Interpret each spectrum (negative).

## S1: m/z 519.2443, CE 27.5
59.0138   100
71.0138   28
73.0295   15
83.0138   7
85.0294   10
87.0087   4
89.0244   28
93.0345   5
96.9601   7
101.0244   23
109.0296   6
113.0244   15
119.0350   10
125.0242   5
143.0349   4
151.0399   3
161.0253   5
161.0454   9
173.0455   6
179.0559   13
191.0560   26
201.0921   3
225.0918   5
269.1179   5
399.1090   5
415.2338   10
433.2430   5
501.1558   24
Ion C24H39O12-, likely [M-H]- of C24H40O12; structure open.
Annotated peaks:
  415.2338 = C21H35O8-
  269.1179 = C17H17O3-
  225.0918 = C15H13O2-
  191.0560 = C7H11O6-
  179.0559 = C6H11O6-
  173.0455 = C7H9O5-
  161.0454 = C6H9O5-
  161.0253 = C9H5O3-
  143.0349 = C6H7O4-
  125.0242 = C6H5O3-
  119.0350 = C4H7O4-
  113.0244 = C5H5O3-
  109.0296 = C6H5O2-
  101.0244 = C4H5O3-
  93.0345 = C6H5O-
  89.0244 = C3H5O3-
  85.0294 = C4H5O2-
  83.0138 = C4H3O2-
  73.0295 = C3H5O2-
  71.0138 = C3H3O2-
  59.0138 = C2H3O2-

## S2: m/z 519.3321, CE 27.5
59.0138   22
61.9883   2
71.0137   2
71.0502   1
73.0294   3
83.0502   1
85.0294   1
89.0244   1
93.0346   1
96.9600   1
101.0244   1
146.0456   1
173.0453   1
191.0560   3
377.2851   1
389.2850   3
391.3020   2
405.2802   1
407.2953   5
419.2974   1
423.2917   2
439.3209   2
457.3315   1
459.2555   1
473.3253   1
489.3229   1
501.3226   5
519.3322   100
Ion formula C30H47O7-; adduct and structure open.
Annotated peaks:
  519.3322 = C30H47O7- (precursor)
  501.3226 = C30H45O6-
  489.3229 = C29H45O6-
  423.2917 = C28H39O3-
  419.2974 = C29H39O2-
  407.2953 = C28H39O2-
  391.3020 = C28H39O-
  389.2850 = C28H37O-
  377.2851 = C27H37O-
  191.0560 = C7H11O6-
  173.0453 = C7H9O5-
  101.0244 = C4H5O3-
  85.0294 = C4H5O2-
  83.0502 = C5H7O-
  73.0294 = C3H5O2-
  71.0137 = C3H3O2-
  59.0138 = C2H3O2-

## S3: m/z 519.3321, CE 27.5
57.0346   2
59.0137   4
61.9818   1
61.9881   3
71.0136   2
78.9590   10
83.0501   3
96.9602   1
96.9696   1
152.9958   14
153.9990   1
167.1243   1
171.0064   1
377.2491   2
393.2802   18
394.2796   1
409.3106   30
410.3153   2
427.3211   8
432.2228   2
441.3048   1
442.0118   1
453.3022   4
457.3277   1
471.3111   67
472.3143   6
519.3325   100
Ion formula C30H47O7-; adduct and structure open.
Annotated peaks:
  519.3325 = C30H47O7- (precursor)
  471.3111 = C29H43O5-
  453.3022 = C29H41O4-
  409.3106 = C28H41O2-
  393.2802 = C27H37O2-
  83.0501 = C5H7O-
  59.0137 = C2H3O2-

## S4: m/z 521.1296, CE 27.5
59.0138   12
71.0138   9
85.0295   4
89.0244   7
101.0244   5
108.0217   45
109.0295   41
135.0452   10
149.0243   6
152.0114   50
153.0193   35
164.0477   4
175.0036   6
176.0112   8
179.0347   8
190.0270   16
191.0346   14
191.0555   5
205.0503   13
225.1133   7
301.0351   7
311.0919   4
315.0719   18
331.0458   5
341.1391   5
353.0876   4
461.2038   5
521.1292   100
Ion formula C24H25O13-; adduct and structure open. Likely class: Organooxygen compounds.
Annotated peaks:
  521.1292 = C24H25O13- (precursor)
  353.0876 = C16H17O9-
  341.1391 = C20H21O5-
  331.0458 = C16H11O8-
  315.0719 = C13H15O9-
  301.0351 = C15H9O7-
  225.1133 = C12H17O4-
  205.0503 = C11H9O4-
  191.0555 = C7H11O6-
  191.0346 = C10H7O4-
  190.0270 = C10H6O4-•
  179.0347 = C9H7O4-
  153.0193 = C7H5O4-
  152.0114 = C7H4O4-•
  149.0243 = C8H5O3-
  135.0452 = C8H7O2-
  109.0295 = C6H5O2-
  108.0217 = C6H4O2-•
  101.0244 = C4H5O3-
  89.0244 = C3H5O3-
  85.0295 = C4H5O2-
  71.0138 = C3H3O2-
  59.0138 = C2H3O2-

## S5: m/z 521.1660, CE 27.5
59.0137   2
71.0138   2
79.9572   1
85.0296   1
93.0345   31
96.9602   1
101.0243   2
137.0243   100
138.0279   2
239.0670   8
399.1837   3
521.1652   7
Ion C25H29O12-, likely [M-H]- of C25H30O12; structure open.
Annotated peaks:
  521.1652 = C25H29O12- (precursor)
  137.0243 = C7H5O3-
  93.0345 = C6H5O-
Ranked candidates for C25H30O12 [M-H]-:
  O=C(OCC1(O)COC(OC2C(OCc3ccccc3)OC(CO)C(O)C2O)C1O)c1ccc(O)cc1 (in silico): 0.06
  O=C(OCc1ccccc1)c1ccccc1OC1OC(CO)C(O)C(O)C1OC1OCC(O)(CO)C1O: 0.04
  not listed: 0.90

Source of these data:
Organism listed for the study: Coffea arabica
Mass spectrometer: Q Exactive
Study: Reference metabolome of Coffea arabica, several tissues, redundant spectra removed
